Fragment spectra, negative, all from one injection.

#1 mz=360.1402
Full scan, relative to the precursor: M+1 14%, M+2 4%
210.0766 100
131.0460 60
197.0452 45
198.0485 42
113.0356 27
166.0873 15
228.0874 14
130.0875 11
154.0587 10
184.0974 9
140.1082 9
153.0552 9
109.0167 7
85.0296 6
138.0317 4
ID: Likely formula C14H23N3O8 ([M-H]-, ion C14H22N3O8-). Class: Polypeptides. tR 179 s. CE 30.
Chance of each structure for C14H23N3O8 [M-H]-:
- Asp-Asp-Ile, CCC(C)C(NC(=O)C(CC(=O)O)NC(=O)C(N)CC(=O)O)C(=O)O, p=0.32
- Asp-Asp-Leu, CC(C)CC(NC(=O)C(CC(=O)O)NC(=O)C(N)CC(=O)O)C(=O)O, p=0.25
- something else, p=0.43
Peak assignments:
- m/z 85.0296 C4H5O2-
- m/z 113.0356 C4H5N2O2-
- m/z 130.0875 C6H12NO2-
- m/z 131.0460 C4H7N2O3-
- m/z 140.1082 C8H14NO-
- m/z 153.0552 C8H9O3-
- m/z 166.0873 C9H12NO2-
- m/z 184.0974 C9H14NO3-
- m/z 197.0452 C9H9O5-
- m/z 210.0766 C10H12NO4-
- m/z 228.0874 C10H14NO5-

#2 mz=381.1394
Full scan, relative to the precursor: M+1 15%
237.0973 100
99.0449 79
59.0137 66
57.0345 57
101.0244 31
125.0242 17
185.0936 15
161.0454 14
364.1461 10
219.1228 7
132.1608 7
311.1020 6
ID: Composition C15H25O11-; not identified further. Class: Saccharolipids. tR 180 s. CE 30.
Peak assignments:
- m/z 57.0345 C3H5O-
- m/z 59.0137 C2H3O2-
- m/z 99.0449 C5H7O2-
- m/z 101.0244 C4H5O3-
- m/z 125.0242 C6H5O3-
- m/z 161.0454 C6H9O5-
- m/z 219.1228 C10H19O5-
- m/z 237.0973 C9H17O7-

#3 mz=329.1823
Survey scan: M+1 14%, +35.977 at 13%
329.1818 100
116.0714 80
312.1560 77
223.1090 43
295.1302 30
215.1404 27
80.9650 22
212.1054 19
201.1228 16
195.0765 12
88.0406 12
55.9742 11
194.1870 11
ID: Likely formula C14H26N4O5 ([M-H]-, ion C14H25N4O5-). Class: Polypeptides. tR 180 s. CE 30.
Chance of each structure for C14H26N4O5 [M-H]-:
- Asn-Val-Val, CC(C)C(NC(=O)C(NC(=O)C(N)CC(N)=O)C(C)C)C(=O)O, p=0.48
- something else, p=0.52
Peak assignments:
- m/z 88.0406 C3H6NO2-
- m/z 116.0714 C5H10NO2-
- m/z 195.0765 C9H11N2O3-
- m/z 215.1404 C10H19N2O3-
- m/z 223.1090 C11H15N2O3-
- m/z 312.1560 C14H22N3O5-
- m/z 329.1818 C14H25N4O5- (precursor)

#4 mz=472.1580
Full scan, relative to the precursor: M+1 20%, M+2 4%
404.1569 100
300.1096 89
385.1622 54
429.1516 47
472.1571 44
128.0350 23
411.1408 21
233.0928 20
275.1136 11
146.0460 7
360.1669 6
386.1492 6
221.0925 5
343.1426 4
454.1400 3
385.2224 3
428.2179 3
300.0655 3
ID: Likely formula C20H23N7O7 ([M-H]-, ion C20H22N7O7-). Class: Carboxylic acids and derivatives. tR 180 s. CE 30.
Chance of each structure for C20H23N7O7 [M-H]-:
- N=c1nc(O)c2c([nH]1)N=CC(CNc1ccc(C(=O)NC(CCC(=O)O)C(=O)O)cc1)N2CO, p=0.14
- CN1C(=O)c2nc(N)nc(=O)n2CC1CNc1ccc(C(=O)NC(CCC(=O)O)C(=O)O)cc1, p=0.07
- Nc1nc(O)c2c(n1)NC(CNc1ccc(C(=O)NC(CCC(=O)O)C(=O)O)cc1)CN2C=O, p=0.04
- something else, p=0.75
Peak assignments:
- m/z 128.0350 C5H6NO3-
- m/z 221.0925 C11H13N2O3-
- m/z 233.0928 C12H13N2O3-
- m/z 300.1096 C14H14N5O3-
- m/z 360.1669 C17H22N5O4-
- m/z 385.1622 C18H21N6O4-
- m/z 404.1569 C18H22N5O6-
- m/z 411.1408 C19H19N6O5-
- m/z 429.1516 C19H21N6O6-
- m/z 472.1571 C20H22N7O7- (precursor)

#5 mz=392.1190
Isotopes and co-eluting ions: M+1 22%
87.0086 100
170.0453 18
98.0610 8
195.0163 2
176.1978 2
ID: Likely formula C15H23NO11 ([M-H]-, ion C15H22NO11-). Class: Organooxygen compounds. tR 181 s. CE 30.
Chance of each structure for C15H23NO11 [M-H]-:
- CC(=O)NC1C(O)CC(O)(C(=O)O)OC1C(O)C(COC(C)=O)OC(C)=O, p=0.18
- CC(=O)NC1C(O)CC(O)(C(=O)O)OC1C(OC(C)=O)C(O)COC(C)=O, p=0.12
- CC(=O)NC(C(O)CC(=O)C(=O)O)C(O)C(OC(C)=O)C(O)COC(C)=O, p=0.03
- something else, p=0.67
Peak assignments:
- m/z 87.0086 C3H3O3-
- m/z 98.0610 C5H8NO-
- m/z 170.0453 C7H8NO4-

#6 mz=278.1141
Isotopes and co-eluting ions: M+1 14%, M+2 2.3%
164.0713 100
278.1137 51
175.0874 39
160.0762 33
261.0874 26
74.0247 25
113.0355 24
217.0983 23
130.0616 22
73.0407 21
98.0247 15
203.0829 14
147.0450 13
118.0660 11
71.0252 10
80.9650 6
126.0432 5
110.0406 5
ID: Composition C13H16N3O4-; not identified further. Class: Carboxylic acids and derivatives. tR 181 s. CE 30.
Peak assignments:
- m/z 71.0252 C2H3N2O-
- m/z 73.0407 C2H5N2O-
- m/z 74.0247 C2H4NO2-
- m/z 98.0247 C4H4NO2-
- m/z 113.0355 C4H5N2O2-
- m/z 118.0660 C8H8N-
- m/z 130.0616 C4H8N3O2-
- m/z 147.0450 C9H7O2-
- m/z 160.0762 C10H10NO-
- m/z 164.0713 C9H10NO2-
- m/z 175.0874 C10H11N2O-
- m/z 203.0829 C11H11N2O2-
- m/z 217.0983 C12H13N2O2-
- m/z 261.0874 C13H13N2O4-
- m/z 278.1137 C13H16N3O4- (precursor)

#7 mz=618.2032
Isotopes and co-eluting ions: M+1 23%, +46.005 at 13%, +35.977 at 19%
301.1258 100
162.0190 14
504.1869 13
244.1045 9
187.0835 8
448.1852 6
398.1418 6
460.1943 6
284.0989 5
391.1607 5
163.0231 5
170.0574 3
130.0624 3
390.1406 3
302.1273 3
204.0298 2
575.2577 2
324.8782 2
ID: No confident match or formula. tR 181 s. CE 30.

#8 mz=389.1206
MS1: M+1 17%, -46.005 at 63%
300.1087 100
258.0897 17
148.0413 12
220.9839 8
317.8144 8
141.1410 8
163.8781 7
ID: Composition C16H17N6O6-; not identified further. This ion alone may not settle the call. tR 183 s. CE 30.
Peak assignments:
- m/z 300.1087 C14H14N5O3-

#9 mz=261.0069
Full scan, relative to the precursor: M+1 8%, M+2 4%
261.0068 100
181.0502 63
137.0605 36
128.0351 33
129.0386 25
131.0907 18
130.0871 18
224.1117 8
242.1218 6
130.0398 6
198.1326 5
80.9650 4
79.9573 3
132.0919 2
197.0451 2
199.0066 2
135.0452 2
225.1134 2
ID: Composition C9H9O7S-; not identified further. Class: Phenylpropanoic acids. tR 183 s. CE 30.
Peak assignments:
- m/z 80.9650 HO3S-
- m/z 129.0386 C6H9OS-
- m/z 137.0605 C8H9O2-
- m/z 181.0502 C9H9O4-
- m/z 261.0068 C9H9O7S- (precursor)

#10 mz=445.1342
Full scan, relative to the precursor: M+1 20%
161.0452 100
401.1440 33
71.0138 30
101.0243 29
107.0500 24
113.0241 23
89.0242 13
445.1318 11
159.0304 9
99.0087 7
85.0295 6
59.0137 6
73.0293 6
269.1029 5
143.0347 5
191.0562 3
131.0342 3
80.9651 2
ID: Composition C19H25O12-; not identified further. Class: Organooxygen compounds. tR 183 s. CE 30.
Peak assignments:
- m/z 59.0137 C2H3O2-
- m/z 71.0138 C3H3O2-
- m/z 73.0293 C3H5O2-
- m/z 85.0295 C4H5O2-
- m/z 89.0242 C3H5O3-
- m/z 99.0087 C4H3O3-
- m/z 101.0243 C4H5O3-
- m/z 107.0500 C7H7O-
- m/z 113.0241 C5H5O3-
- m/z 143.0347 C6H7O4-
- m/z 159.0304 C6H7O5-
- m/z 161.0452 C6H9O5-
- m/z 269.1029 C13H17O6-
- m/z 401.1440 C18H25O10-
- m/z 445.1318 C19H25O12- (precursor)

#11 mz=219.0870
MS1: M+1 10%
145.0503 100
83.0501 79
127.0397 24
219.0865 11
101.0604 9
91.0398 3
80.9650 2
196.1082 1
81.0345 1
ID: Composition C9H15O6-; not identified further. Class: Hydroxy acids and derivatives. tR 184 s. CE 30.
Peak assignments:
- m/z 83.0501 C5H7O-
- m/z 101.0604 C5H9O2-
- m/z 127.0397 C6H7O3-
- m/z 145.0503 C6H9O4-
- m/z 219.0865 C9H15O6- (precursor)

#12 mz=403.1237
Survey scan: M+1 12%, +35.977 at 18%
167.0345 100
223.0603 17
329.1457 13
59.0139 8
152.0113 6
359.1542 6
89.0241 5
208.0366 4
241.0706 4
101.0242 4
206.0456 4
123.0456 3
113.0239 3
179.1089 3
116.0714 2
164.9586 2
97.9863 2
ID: Likely formula C17H24O11 ([M-H]-, ion C17H23O11-). tR 184 s. CE 30.
Chance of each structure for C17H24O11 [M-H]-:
- COc1cc(C(=O)OCC(O)COC2OC(CO)C(O)C(O)C2O)ccc1O (in silico), p=0.11
- COc1cc(C(=O)OCC(CO)OC2OC(CO)C(O)C(O)C2O)ccc1O (in silico), p=0.06
- something else, p=0.83
Peak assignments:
- m/z 59.0139 C2H3O2-
- m/z 89.0241 C3H5O3-
- m/z 167.0345 C8H7O4-
- m/z 223.0603 C11H11O5-

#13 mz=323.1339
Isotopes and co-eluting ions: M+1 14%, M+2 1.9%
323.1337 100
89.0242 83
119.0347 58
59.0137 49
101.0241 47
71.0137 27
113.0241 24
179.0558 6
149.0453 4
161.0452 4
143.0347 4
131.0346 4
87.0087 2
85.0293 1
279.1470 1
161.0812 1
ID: Composition C13H23O9-; not identified further. tR 185 s. CE 30.
Peak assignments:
- m/z 59.0137 C2H3O2-
- m/z 71.0137 C3H3O2-
- m/z 89.0242 C3H5O3-
- m/z 101.0241 C4H5O3-
- m/z 113.0241 C5H5O3-
- m/z 119.0347 C4H7O4-
- m/z 131.0346 C5H7O4-
- m/z 143.0347 C6H7O4-
- m/z 149.0453 C5H9O5-
- m/z 161.0452 C6H9O5-
- m/z 179.0558 C6H11O6-
- m/z 323.1337 C13H23O9- (precursor)

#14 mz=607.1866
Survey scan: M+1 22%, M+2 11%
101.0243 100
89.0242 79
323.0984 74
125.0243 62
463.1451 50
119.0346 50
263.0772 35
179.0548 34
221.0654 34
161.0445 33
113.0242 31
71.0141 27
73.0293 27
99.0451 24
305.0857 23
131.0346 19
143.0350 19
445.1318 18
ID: Likely formula C25H36O17 ([M-H]-, ion C25H35O17-). tR 185 s. CE 30.
Peak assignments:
- m/z 71.0141 C3H3O2-
- m/z 73.0293 C3H5O2-
- m/z 89.0242 C3H5O3-
- m/z 99.0451 C5H7O2-
- m/z 101.0243 C4H5O3-
- m/z 113.0242 C5H5O3-
- m/z 119.0346 C4H7O4-
- m/z 125.0243 C6H5O3-
- m/z 131.0346 C5H7O4-
- m/z 143.0350 C6H7O4-
- m/z 161.0445 C6H9O5-
- m/z 179.0548 C6H11O6-
- m/z 221.0654 C8H13O7-
- m/z 263.0772 C10H15O8-
- m/z 323.0984 C12H19O10-
- m/z 463.1451 C19H27O13-

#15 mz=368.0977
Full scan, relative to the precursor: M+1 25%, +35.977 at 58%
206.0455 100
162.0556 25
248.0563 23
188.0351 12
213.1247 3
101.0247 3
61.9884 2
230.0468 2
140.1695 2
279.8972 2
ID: Composition C16H18NO9-; not identified further. tR 186 s. CE 30.
Peak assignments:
- m/z 162.0556 C9H8NO2-
- m/z 188.0351 C10H6NO3-
- m/z 206.0455 C10H8NO4-
- m/z 248.0563 C12H10NO5-

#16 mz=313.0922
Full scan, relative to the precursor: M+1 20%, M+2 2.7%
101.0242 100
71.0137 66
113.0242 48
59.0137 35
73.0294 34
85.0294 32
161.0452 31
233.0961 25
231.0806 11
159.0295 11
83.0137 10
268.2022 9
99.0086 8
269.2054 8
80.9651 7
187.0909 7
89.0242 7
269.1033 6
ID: Likely formula C14H18O8 ([M-H]-, ion C14H17O8-). tR 186 s. CE 30.
Chance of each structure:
- Mandelic acid O-Glucopyranoside, O=C(O)C(OC1OC(CO)C(O)C(O)C1O)c1ccccc1 as [M-H]-, p=0.48
- O=C(O)Cc1ccc(OC2OC(CO)C(O)C(O)C2O)cc1 as [M-H]-, p=0.04
- OCC1OC2OC(c3ccccc3)OC2C(O)C1O as [M+HCOO]-, p=0.03
- something else, p=0.45
Peak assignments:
- m/z 59.0137 C2H3O2-
- m/z 71.0137 C3H3O2-
- m/z 73.0294 C3H5O2-
- m/z 83.0137 C4H3O2-
- m/z 85.0294 C4H5O2-
- m/z 89.0242 C3H5O3-
- m/z 99.0086 C4H3O3-
- m/z 101.0242 C4H5O3-
- m/z 113.0242 C5H5O3-
- m/z 159.0295 C6H7O5-
- m/z 161.0452 C6H9O5-
- m/z 269.1033 C13H17O6-

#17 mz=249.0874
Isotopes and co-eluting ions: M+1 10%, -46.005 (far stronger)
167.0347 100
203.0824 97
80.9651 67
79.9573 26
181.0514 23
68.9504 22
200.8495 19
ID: Composition C12H13N2O4-; not identified further. tR 186 s. CE 30.
Peak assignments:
- m/z 167.0347 C8H7O4-
- m/z 203.0824 C11H11N2O2-

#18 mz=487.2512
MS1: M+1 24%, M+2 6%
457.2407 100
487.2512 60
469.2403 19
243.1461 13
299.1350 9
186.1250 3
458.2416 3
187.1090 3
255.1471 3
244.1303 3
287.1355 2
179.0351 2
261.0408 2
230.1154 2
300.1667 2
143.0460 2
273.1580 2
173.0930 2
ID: Likely formula C20H36N6O8 ([M-H]-, ion C20H35N6O8-). Class: Polypeptides. tR 186 s. CE 30.
Peak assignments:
- m/z 243.1461 C10H19N4O3-
- m/z 299.1350 C12H19N4O5-
- m/z 457.2407 C19H33N6O7-
- m/z 469.2403 C20H33N6O7-
- m/z 487.2512 C20H35N6O8- (precursor)

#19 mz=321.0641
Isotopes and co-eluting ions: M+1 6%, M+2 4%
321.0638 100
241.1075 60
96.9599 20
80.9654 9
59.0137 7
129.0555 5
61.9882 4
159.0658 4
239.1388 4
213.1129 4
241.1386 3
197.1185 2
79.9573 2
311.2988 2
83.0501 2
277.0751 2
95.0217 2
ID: Likely formula C12H18O8S ([M-H]-, ion C12H17O8S-). tR 187 s. CE 30.
Peak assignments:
- m/z 59.0137 C2H3O2-
- m/z 80.9654 HO3S-
- m/z 96.9599 HO4S-
- m/z 129.0555 C6H9O3-
- m/z 159.0658 C7H11O4-
- m/z 213.1129 C11H17O4-
- m/z 241.1075 C12H17O5-
- m/z 321.0638 C12H17O8S- (precursor)

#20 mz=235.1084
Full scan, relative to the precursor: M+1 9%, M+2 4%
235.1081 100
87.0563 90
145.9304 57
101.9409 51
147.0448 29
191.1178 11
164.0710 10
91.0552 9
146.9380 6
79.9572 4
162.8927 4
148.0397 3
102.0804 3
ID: Composition C12H15N2O3-; not identified further. Class: Carboxylic acids and derivatives. tR 187 s. CE 30.
Peak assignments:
- m/z 87.0563 C3H7N2O-
- m/z 91.0552 C7H7-
- m/z 147.0448 C9H7O2-
- m/z 164.0710 C9H10NO2-
- m/z 191.1178 C11H15N2O-
- m/z 235.1081 C12H15N2O3- (precursor)

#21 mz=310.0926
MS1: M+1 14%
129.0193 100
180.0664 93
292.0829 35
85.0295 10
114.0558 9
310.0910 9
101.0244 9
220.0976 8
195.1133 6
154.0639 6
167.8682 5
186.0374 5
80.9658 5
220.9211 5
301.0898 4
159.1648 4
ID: Composition C14H16NO7-; not identified further. Class: Carboxylic acids and derivatives. tR 188 s. CE 30.
Peak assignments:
- m/z 85.0295 C4H5O2-
- m/z 101.0244 C4H5O3-
- m/z 114.0558 C5H8NO2-
- m/z 129.0193 C5H5O4-
- m/z 180.0664 C9H10NO3-
- m/z 220.0976 C12H14NO3-
- m/z 292.0829 C14H14NO6-
- m/z 310.0910 C14H16NO7- (precursor)

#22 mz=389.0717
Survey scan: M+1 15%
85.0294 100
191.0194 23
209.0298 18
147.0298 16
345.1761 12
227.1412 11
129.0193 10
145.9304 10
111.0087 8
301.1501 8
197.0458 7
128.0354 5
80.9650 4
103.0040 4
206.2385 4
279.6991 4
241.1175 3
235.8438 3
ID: Likely formula C15H18O12 ([M-H]-, ion C15H17O12-). Class: Organooxygen compounds. tR 188 s. CE 30.
Chance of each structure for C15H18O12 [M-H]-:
- COc1cc(C(=O)OC(C(=O)O)C(O)C(O)C(O)C(=O)O)cc(OC)c1O (in silico), p=0.21
- something else, p=0.79
Peak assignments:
- m/z 85.0294 C4H5O2-
- m/z 111.0087 C5H3O3-
- m/z 129.0193 C5H5O4-
- m/z 147.0298 C5H7O5-
- m/z 191.0194 C6H7O7-
- m/z 197.0458 C9H9O5-
- m/z 209.0298 C6H9O8-

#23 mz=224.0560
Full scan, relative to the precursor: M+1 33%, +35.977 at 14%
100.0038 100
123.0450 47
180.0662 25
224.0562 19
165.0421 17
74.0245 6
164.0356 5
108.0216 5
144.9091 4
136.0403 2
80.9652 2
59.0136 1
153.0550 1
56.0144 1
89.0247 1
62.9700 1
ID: Not annotated. tR 189 s. CE 30.

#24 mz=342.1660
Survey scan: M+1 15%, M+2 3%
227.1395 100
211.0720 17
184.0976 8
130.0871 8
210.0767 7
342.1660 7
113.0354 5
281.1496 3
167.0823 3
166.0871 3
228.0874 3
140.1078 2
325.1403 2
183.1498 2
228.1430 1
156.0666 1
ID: Likely formula C15H25N3O6 ([M-H]-, ion C15H24N3O6-). tR 189 s. CE 30.
Chance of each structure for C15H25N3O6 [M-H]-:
- Asp-Pro-Ile, CCC(C)C(NC(=O)C1CCCN1C(=O)C(N)CC(=O)O)C(=O)O, p=0.08
- Asp-Pro-Leu, CC(C)CC(NC(=O)C1CCCN1C(=O)C(N)CC(=O)O)C(=O)O, p=0.07
- something else, p=0.85
Peak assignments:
- m/z 113.0354 C4H5N2O2-
- m/z 130.0871 C6H12NO2-
- m/z 184.0976 C9H14NO3-
- m/z 210.0767 C10H12NO4-
- m/z 211.0720 C9H11N2O4-
- m/z 227.1395 C11H19N2O3-
- m/z 342.1660 C15H24N3O6- (precursor)

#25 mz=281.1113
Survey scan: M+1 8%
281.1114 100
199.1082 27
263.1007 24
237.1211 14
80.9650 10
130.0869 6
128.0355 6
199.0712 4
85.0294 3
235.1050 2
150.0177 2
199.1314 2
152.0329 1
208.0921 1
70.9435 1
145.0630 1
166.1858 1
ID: Composition C11H18N2NaO5-; not identified further. Class: Carboxylic acids and derivatives. This ion alone may not settle the call. tR 190 s. CE 30.
Peak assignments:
- m/z 85.0294 C4H5O2-
- m/z 128.0355 C5H6NO3-
- m/z 130.0869 C6H12NO2-
- m/z 145.0630 C8H10NaO-
- m/z 150.0177 C5H5NNaO3-
- m/z 152.0329 C5H7NNaO3-
- m/z 199.0712 C8H11N2O4-
- m/z 199.1082 C9H15N2O3-
- m/z 235.1050 C10H16N2NaO3-
- m/z 237.1211 C10H18N2NaO3-
- m/z 263.1007 C11H16N2NaO4-
- m/z 281.1114 C11H18N2NaO5- (precursor)

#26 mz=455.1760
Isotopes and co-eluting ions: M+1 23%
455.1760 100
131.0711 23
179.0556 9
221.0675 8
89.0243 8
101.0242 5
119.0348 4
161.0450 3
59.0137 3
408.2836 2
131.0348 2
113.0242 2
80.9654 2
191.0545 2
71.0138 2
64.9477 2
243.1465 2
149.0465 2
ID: Likely formula C18H32O13 ([M-H]-, ion C18H31O13-). Class: Fatty Acyls. tR 190 s. CE 30.
Peak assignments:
- m/z 59.0137 C2H3O2-
- m/z 71.0138 C3H3O2-
- m/z 89.0243 C3H5O3-
- m/z 101.0242 C4H5O3-
- m/z 113.0242 C5H5O3-
- m/z 119.0348 C4H7O4-
- m/z 131.0348 C5H7O4-
- m/z 131.0711 C6H11O3-
- m/z 161.0450 C6H9O5-
- m/z 179.0556 C6H11O6-
- m/z 455.1760 C18H31O13- (precursor)

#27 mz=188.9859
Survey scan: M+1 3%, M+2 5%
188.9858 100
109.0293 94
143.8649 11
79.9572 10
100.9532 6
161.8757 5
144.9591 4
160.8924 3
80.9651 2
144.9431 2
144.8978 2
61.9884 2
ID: Likely formula C6H6O5S ([M-H]-, ion C6H5O5S-). tR 191 s. CE 30.
Chance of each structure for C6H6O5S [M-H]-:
- Pyrocatechol sulfate, O=S(=O)(O)Oc1ccccc1O, p=0.20
- Quinol sulfate, O=S(=O)(O)Oc1ccc(O)cc1, p=0.03
- something else, p=0.77
Peak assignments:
- m/z 109.0293 C6H5O2-
- m/z 144.9591 C4HO4S-
- m/z 188.9858 C6H5O5S- (precursor)

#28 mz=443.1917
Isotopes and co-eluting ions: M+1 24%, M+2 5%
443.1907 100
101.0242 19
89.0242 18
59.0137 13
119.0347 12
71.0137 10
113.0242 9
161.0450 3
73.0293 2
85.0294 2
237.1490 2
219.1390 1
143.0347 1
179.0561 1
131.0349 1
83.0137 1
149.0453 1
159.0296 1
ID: Composition C21H31O10-; not identified further. Class: Prenol lipids. tR 191 s. CE 30.
Peak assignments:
- m/z 59.0137 C2H3O2-
- m/z 71.0137 C3H3O2-
- m/z 73.0293 C3H5O2-
- m/z 83.0137 C4H3O2-
- m/z 85.0294 C4H5O2-
- m/z 89.0242 C3H5O3-
- m/z 101.0242 C4H5O3-
- m/z 113.0242 C5H5O3-
- m/z 119.0347 C4H7O4-
- m/z 131.0349 C5H7O4-
- m/z 143.0347 C6H7O4-
- m/z 149.0453 C5H9O5-
- m/z 161.0450 C6H9O5-
- m/z 179.0561 C6H11O6-
- m/z 219.1390 C14H19O2-
- m/z 237.1490 C14H21O3-
- m/z 443.1907 C21H31O10- (precursor)

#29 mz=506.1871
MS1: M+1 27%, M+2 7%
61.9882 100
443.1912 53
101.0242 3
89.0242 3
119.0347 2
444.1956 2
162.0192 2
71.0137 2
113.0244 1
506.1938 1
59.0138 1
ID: The ion is best explained as C21H32NO13-. tR 191 s. CE 30.

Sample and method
Species: Mus musculus
MS platform: Thermo Orbitrap Exploris 120
Time: 8 weeks
Extract: 80% methanol-water
Treatment: sodium fluoride (gavage)
Strain: C57BL/6J
Dose: 24 mg/kg
Material: ileal contents
Title: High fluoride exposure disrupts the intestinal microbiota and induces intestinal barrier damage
